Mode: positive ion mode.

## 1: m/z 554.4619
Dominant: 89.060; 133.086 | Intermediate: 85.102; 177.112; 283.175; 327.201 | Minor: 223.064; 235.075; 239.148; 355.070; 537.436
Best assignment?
Ion C29H64NO8+, likely [M+NH4]+ of C29H60O8; structure open. Class: Organooxygen compounds. Estimated probability 0.96. tR 691 s.
Fragment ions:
  85.102 = C6H13+
  283.175 = C12H27O7+
  327.201 = C14H31O8+
  537.436 = C29H61O8+ loss of NH3
Structure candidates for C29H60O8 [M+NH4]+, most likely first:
  CCCCCCCCCCCCCCCOCCOCCOCCOCCOCCOCCOCCO: 48%
  other: 52%

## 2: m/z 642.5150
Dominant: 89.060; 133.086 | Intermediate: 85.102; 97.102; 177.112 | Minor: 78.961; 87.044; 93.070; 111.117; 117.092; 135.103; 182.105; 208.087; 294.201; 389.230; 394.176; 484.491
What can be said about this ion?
Ion C33H72NO10+, likely [M+NH4]+ of C33H68O10; structure open. Class: Organooxygen compounds. Estimated probability 0.95. tR 692 s.
Fragment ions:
  85.102 = C6H13+
  87.044 = C4H7O2+
  89.060 = C4H9O2+
  93.070 = C7H9+
  97.102 = C7H13+
  111.117 = C8H15+
  117.092 = C6H13O2+
  133.086 = C6H13O3+
  177.112 = C8H17O4+
Structure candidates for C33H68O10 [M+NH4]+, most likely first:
  CCCCCCCCCCCCCCCOCCOCCOCCOCCOCCOCCOCCOCCOCCO: 51%
  other: 49%

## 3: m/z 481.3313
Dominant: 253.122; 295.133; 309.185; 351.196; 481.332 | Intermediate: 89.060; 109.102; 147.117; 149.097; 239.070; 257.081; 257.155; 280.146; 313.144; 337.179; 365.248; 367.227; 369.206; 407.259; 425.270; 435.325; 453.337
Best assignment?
Formula only (level 4): C31H44O4, [M+H]+. tR 699 s.
Fragment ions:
  109.102 = C8H13+
  147.117 = C11H15+
  149.097 = C10H13O+
  239.070 = C15H11O3+
  253.122 = C17H17O2+
  257.081 = C15H13O4+
  257.155 = C17H21O2+
  280.146 = C19H20O2+•
  295.133 = C19H19O3+ loss of C12H26O
  309.185 = C21H25O2+ loss of C10H20O2
  313.144 = C19H21O4+ loss of C12H24
  337.179 = C22H25O3+ loss of C9H20O
  351.196 = C23H27O3+ loss of C8H18O
  365.248 = C25H33O2+ loss of C6H12O2
  367.227 = C24H31O3+ loss of C7H14O
  369.206 = C23H29O4+ loss of C8H16
  407.259 = C27H35O3+ loss of C4H10O
  425.270 = C27H37O4+ loss of C4H8
  435.325 = C30H43O2+ loss of CH2O2
  453.337 = C30H45O3+ loss of CO
  481.332 = C31H45O4+ precursor

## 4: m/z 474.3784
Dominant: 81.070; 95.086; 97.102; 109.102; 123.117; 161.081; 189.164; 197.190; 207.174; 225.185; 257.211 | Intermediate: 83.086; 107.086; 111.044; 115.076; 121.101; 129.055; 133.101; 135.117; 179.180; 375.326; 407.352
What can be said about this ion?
Ion C26H52NO6+, likely [M+NH4]+ of C26H48O6; structure open. Estimated probability 0.96. tR 702 s.
Fragment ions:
  81.070 = C6H9+
  83.086 = C6H11+
  95.086 = C7H11+
  97.102 = C7H13+
  107.086 = C8H11+
  109.102 = C8H13+
  111.044 = C6H7O2+
  115.076 = C6H11O2+
  121.101 = C9H13+
  123.117 = C9H15+
  129.055 = C6H9O3+
  133.101 = C10H13+
  135.117 = C10H15+
  161.081 = C7H13O4+
  179.180 = C13H23+
  189.164 = C14H21+
  197.190 = C13H25O+
  207.174 = C14H23O+
  225.185 = C14H25O2+
  257.211 = C15H29O3+
  375.326 = C25H43O2+ loss of CH9NO4

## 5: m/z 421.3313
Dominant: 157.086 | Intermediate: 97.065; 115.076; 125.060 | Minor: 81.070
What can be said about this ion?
Ion formula C26H45O4+; adduct and structure open. Estimated probability 0.95. tR 704 s.
Fragment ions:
  81.070 = C6H9+
  97.065 = C6H9O+
  115.076 = C6H11O2+
  125.060 = C7H9O2+
  157.086 = C8H13O3+

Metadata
Source given for the study: environmental samples
Instrument: Q Exactive
Study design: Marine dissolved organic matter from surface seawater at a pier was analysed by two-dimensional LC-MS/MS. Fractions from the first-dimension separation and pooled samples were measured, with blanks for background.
Run details: setting: surface seawater, pier; material: seawater dissolved organic matter; method: acidic mobile phase
Study: 2D-DOM I
Tags: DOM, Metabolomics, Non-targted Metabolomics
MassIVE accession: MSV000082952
